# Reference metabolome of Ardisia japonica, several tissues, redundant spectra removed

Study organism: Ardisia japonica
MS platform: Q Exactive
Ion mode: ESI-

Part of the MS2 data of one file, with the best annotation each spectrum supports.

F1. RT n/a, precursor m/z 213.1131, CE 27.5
strong (over 33%): 169.1233 [C10H17O2- loss of CO2] | medium (8 to 33%): 151.1129 [C10H15O- loss of CH2O3], 213.1130 [C11H17O4- (precursor)]
Ion formula C11H17O4-; adduct and structure open. (p = 1.00)

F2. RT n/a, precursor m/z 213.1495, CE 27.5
strong (over 33%): 169.1597 [C11H21O- loss of CO2], 213.1496 [C12H21O3- (precursor)] | medium (8 to 33%): 167.1441 [C11H19O- loss of CH2O2] | weak (up to 8%): 170.1629
Ion formula C12H21O3-; adduct and structure open. (p = 1.00)

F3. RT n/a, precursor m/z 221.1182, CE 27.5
strong (over 33%): 221.1183 [C13H17O3- (precursor)] | medium (8 to 33%): 59.0138 [C2H3O2- loss of C11H14O], 122.0374 [C7H6O2-•], 136.0530 [C8H8O2-•], 178.0998 [C11H14O2-•], 206.0948 [C12H14O3-•] | weak (up to 8%): 61.9883, 71.0139 [C3H3O2- loss of C10H14O], 73.0294 [C3H5O2- loss of C10H12O], 109.0294 [C6H5O2- loss of C7H12O], 125.0245 [C6H5O3- loss of C7H12], 150.0687 [C9H10O2-•], 161.0449, 162.8394, 164.0475, 177.0554 [C10H9O3- loss of C3H8], 178.9848, 205.0866 [C12H13O3- loss of CH4]
Likely formula C13H18O3 ([M-H]-, ion C13H17O3-). (p = 0.99).
Ranked candidates for C13H18O3 [M-H]-: 20% 3-Methoxy-2-methyl-5-(1'-ketopentyl)phenol, CCCCC(=O)c1cc(O)c(C)c(OC)c1; 12% CCCCCc1cc(OC)cc(O)c1C=O (in silico); 7% 1-(3,5-dimethoxyphenyl)pentan-1-one, CCCCC(=O)c1cc(OC)cc(OC)c1; 3% 2-hydroxy-5-methoxy-4-pentylbenzaldehyde, CCCCCc1cc(O)c(C=O)cc1OC; 58% not listed

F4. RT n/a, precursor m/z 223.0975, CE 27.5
strong (over 33%): 179.1077 [C11H15O2- loss of CO2] | weak (up to 8%): 67.0553 [C5H7- loss of C7H8O4], 124.0529, 135.1179 [C10H15- loss of C2O4], 161.0968, 223.0975 [C12H15O4- (precursor)]
Ion formula C12H15O4-; adduct and structure open. (p = 1.00)

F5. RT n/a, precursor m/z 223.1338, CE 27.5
strong (over 33%): 57.0344 [C3H5O- loss of C10H14O2], 113.0608 [C6H9O2- loss of C7H10O], 153.0919 [C9H13O2- loss of C4H6O], 205.1231 [C13H17O2- loss of H2O], 223.1337 [C13H19O3- (precursor)] | medium (8 to 33%): 73.0294 [C3H5O2- loss of C10H14O], 137.0971 [C9H13O- loss of C4H6O2], 163.1128 [C11H15O- loss of C2H4O2], 165.0919 [C10H13O2- loss of C3H6O], 187.1127 [C13H15O- loss of 2 H2O], 193.1232 [C12H17O2- loss of CH2O], 208.1102 [C12H16O3-•] | weak (up to 8%): 83.0501 [C5H7O- loss of C8H12O2], 123.0815 [C8H11O- loss of C5H8O2], 135.0818 [C9H11O- loss of C4H8O2], 139.0764 [C8H11O2- loss of C5H8O], 151.1128 [C10H15O- loss of C3H4O2], 175.0766 [C11H11O2- loss of C2H8O]
Ion formula C13H19O3-; adduct and structure open. (p = 1.00)

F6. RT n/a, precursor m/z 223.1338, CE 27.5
strong (over 33%): 223.1339 [C13H19O3- (precursor)] | medium (8 to 33%): 167.1077 [C10H15O2- loss of C3H4O], 179.1440 [C12H19O- loss of CO2], 195.1389 [C12H19O2- loss of CO], 205.1234 [C13H17O2- loss of H2O] | weak (up to 8%): 57.0343 [C3H5O- loss of C10H14O2], 59.0138 [C2H3O2- loss of C11H16O], 69.0346 [C4H5O- loss of C9H14O2], 70.9777, 71.0501 [C4H7O- loss of C9H12O2], 83.0502 [C5H7O- loss of C8H12O2], 85.0660 [C5H9O- loss of C8H10O2], 96.9600, 109.0655 [C7H9O- loss of C6H10O2], 141.0925 [C8H13O2- loss of C5H6O], 149.0973 [C10H13O- loss of C3H6O2], 177.1288 [C12H17O- loss of CH2O2], 179.1077 [C11H15O2- loss of C2H4O]
Ion formula C13H19O3-; adduct and structure open. Class: Fatty Acyls. (p = 1.00)

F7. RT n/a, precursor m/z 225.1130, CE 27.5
strong (over 33%): 181.1233 [C11H17O2- loss of CO2], 225.1130 [C12H17O4- (precursor)] | weak (up to 8%): 73.0294 [C3H5O2- loss of C9H12O2], 95.0502, 99.0451 [C5H7O2- loss of C7H10O2], 163.1127 [C11H15O- loss of CH2O3], 182.1265, 207.1020
Ion formula C12H17O4-; adduct and structure open. (p = 1.00)

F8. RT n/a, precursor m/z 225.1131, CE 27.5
strong (over 33%): 225.1132 [C12H17O4- (precursor)] | medium (8 to 33%): 207.1026 [C12H15O3- loss of H2O] | weak (up to 8%): 59.0137 [C2H3O2- loss of C10H14O2], 61.9882, 83.0501 [C5H7O- loss of C7H10O3], 84.0218, 93.0346 [C6H5O- loss of C6H12O3], 96.9930 [C4HO3- loss of C8H16O], 97.0294 [C5H5O2- loss of C7H12O2], 109.0294 [C6H5O2- loss of C6H12O2], 109.0658 [C7H9O- loss of C5H8O3], 125.9959, 126.9053, 137.0244 [C7H5O3- loss of C5H12O], 141.1286 [C9H17O- loss of C3O3], 163.1129 [C11H15O- loss of CH2O3], 169.1235 [C10H17O2- loss of C2O2], 181.1235 [C11H17O2- loss of CO2]
Ion formula C12H17O4-; adduct and structure open. (p = 0.99)

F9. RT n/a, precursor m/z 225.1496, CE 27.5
strong (over 33%): 169.1598 [C11H21O- loss of C2O2], 197.1545 [C12H21O2- loss of CO], 225.1496 [C13H21O3- (precursor)] | medium (8 to 33%): 59.0137 [C2H3O2- loss of C11H18O], 61.9884, 93.0348 [C6H5O- loss of C7H16O2], 181.1598 [C12H21O- loss of CO2] | weak (up to 8%): 65.0031, 68.9982 [C3HO2- loss of C10H20O], 88.0167, 112.0167, 117.8942, 126.9052, 137.0247, 153.0194, 167.1439 [C11H19O- loss of C2H2O2]
Ion formula C13H21O3-; adduct and structure open. (p = 0.98)

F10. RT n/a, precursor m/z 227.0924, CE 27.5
strong (over 33%): 183.1025 [C10H15O3- loss of CO2], 227.0921 [C11H15O5- (precursor)] | medium (8 to 33%): 72.9930 [C2HO3- loss of C9H14O2], 81.0709 [C6H9- loss of C5H6O5], 137.0971 [C9H13O- loss of C2H2O4], 165.0919 [C10H13O2- loss of CH2O3], 209.0820 [C11H13O4- loss of H2O] | weak (up to 8%): 59.0140, 69.0348, 71.0141, 121.1025, 147.0813
Ion formula C11H15O5-; adduct and structure open. (p = 1.00)

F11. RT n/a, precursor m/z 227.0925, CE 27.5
strong (over 33%): 209.0818 [C11H13O4- loss of H2O], 227.0924 [C11H15O5- (precursor)] | medium (8 to 33%): 112.0167 [C5H4O3-•] | weak (up to 8%): 99.0088 [C4H3O3- loss of C7H12O2], 125.0971, 138.0322, 144.0064, 155.1079, 165.0921 [C10H13O2- loss of CH2O3], 183.1025 [C10H15O3- loss of CO2], 210.0854
Ion formula C11H15O5-; adduct and structure open. (p = 1.00)

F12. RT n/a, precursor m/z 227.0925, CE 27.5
strong (over 33%): 155.1077 [C9H15O2- loss of C2O3], 183.1025 [C10H15O3- loss of CO2], 227.0924 [C11H15O5- (precursor)] | medium (8 to 33%): 57.0345 [C3H5O- loss of C8H10O4], 139.1129 [C9H15O- loss of C2O4] | weak (up to 8%): 83.0500, 109.0658, 137.0971 [C9H13O- loss of C2H2O4], 165.0919 [C10H13O2- loss of CH2O3], 184.1057
Ion formula C11H15O5-; adduct and structure open. (p = 1.00)
